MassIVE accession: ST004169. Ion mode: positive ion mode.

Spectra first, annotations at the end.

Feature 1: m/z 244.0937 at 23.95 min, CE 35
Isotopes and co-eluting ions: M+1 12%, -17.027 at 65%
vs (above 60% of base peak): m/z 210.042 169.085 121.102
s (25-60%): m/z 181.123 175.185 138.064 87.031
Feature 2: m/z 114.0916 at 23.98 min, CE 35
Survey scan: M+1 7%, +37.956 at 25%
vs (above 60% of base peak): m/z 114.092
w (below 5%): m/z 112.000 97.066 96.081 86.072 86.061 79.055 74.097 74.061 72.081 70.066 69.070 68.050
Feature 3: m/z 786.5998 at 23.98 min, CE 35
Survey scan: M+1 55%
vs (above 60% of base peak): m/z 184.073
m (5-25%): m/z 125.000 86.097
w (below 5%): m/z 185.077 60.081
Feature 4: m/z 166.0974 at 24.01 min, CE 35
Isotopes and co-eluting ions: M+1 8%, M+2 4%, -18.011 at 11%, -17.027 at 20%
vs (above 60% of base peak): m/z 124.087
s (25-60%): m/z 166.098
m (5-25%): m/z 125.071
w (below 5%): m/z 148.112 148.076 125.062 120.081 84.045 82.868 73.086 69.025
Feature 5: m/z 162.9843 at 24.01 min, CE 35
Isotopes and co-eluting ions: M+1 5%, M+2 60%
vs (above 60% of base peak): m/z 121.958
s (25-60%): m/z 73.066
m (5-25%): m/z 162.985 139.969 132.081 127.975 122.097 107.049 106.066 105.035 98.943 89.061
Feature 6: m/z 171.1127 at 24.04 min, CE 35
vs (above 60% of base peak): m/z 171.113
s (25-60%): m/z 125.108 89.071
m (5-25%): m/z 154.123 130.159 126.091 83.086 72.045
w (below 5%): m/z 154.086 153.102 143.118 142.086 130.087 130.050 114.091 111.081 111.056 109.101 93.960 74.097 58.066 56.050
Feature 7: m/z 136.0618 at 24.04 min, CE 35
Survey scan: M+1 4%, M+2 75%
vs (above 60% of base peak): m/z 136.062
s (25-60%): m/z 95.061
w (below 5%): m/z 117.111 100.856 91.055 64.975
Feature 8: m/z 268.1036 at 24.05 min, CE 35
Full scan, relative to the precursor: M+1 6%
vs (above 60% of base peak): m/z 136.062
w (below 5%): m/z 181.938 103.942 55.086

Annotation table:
1 (244.0937): Not annotated.
2 (114.0916): Composition C6H12NO+; not identified further.
Fragment ions: 114.092: C6H12NO+ precursor | 97.066: C6H9O+ loss of NH3 | 96.081: C6H10N+ loss of H2O | 86.061: C4H8NO+ loss of C2H4 | 79.055: C6H7+ loss of H2O + NH3 | 74.061: C3H8NO+ loss of C3H4 | 72.081: C4H10N+ loss of C2H2O | 70.066: C4H8N+ loss of C2H4O | 69.070: C5H9+ loss of CH3NO | 68.050: C4H6N+ loss of C2H6O
3 (786.5998): Lipid: PC 36:2 (C44H84NO8P, [M+H]+).
Fragment ions: 184.073: C5H15NO4P+ | 125.000: C2H6O4P+ | 86.097: C5H12N+
4 (166.0974): Ion C8H12N3O+, likely [M+H]+ of C8H11N3O; structure open. Class: Organonitrogen compounds.
Fragment ions: 166.098: C8H12N3O+ precursor | 125.071: C6H9N2O+ loss of C2H3N | 124.087: C6H10N3+ loss of C2H2O
Structure candidates for C8H11N3O [M+H]+, most likely first: N-(2,5-dimethylpyrimidin-4-yl)acetamide, CC(=O)Nc1nc(C)ncc1C (in silico) (8%) | N-(2,6-dimethylpyrimidin-4-yl)acetamide, CC(=O)Nc1cc(C)nc(C)n1 (in silico) (6%) | N-(4,6-dimethylpyrimidin-2-yl)acetamide, CC(=O)Nc1nc(C)cc(C)n1 (6%) | none of these (80%)
5 (162.9843): Not annotated.
6 (171.1127): Composition C8H15N2O2+; not identified further.
Fragment ions: 171.113: C8H15N2O2+ precursor | 154.086: C8H12NO2+ loss of NH3 | 153.102: C8H13N2O+ loss of H2O | 143.118: C7H15N2O+ loss of CO | 142.086: C7H12NO2+ loss of CH3N | 126.091: C7H12NO+ loss of CH3NO | 125.108: C7H13N2+ loss of CH2O2 | 114.091: C6H12NO+ loss of C2H3NO | 111.081: C7H11O+ loss of CH4N2O | 89.071: C3H9N2O+ loss of C5H6O | 83.086: C6H11+ loss of C2H4N2O2 | 72.045: C3H6NO+ loss of C5H9NO | 58.066: C3H8N+
Structure candidates for C8H14N2O2 [M+H]+, most likely first: 2-methyl-5-propan-2-yl-2,5-dihydropyrazine-3,6-diol, CC1N=C(O)C(C(C)C)N=C1O (8%) | 1,5-diazecane-2,6-dione, O=C1CCCCNC(=O)CCN1 (5%) | none of these (87%)
7 (136.0618): No annotation.
8 (268.1036): Composition C10H14N5O4+; not identified further.
Fragment ions: 136.062: C5H6N5+
Structure candidates for C10H13N5O4 [M+H]+, most likely first: Adenosine, Nc1ncnc2c1ncn2C1OC(CO)C(O)C1O (27%) | none of these (73%)
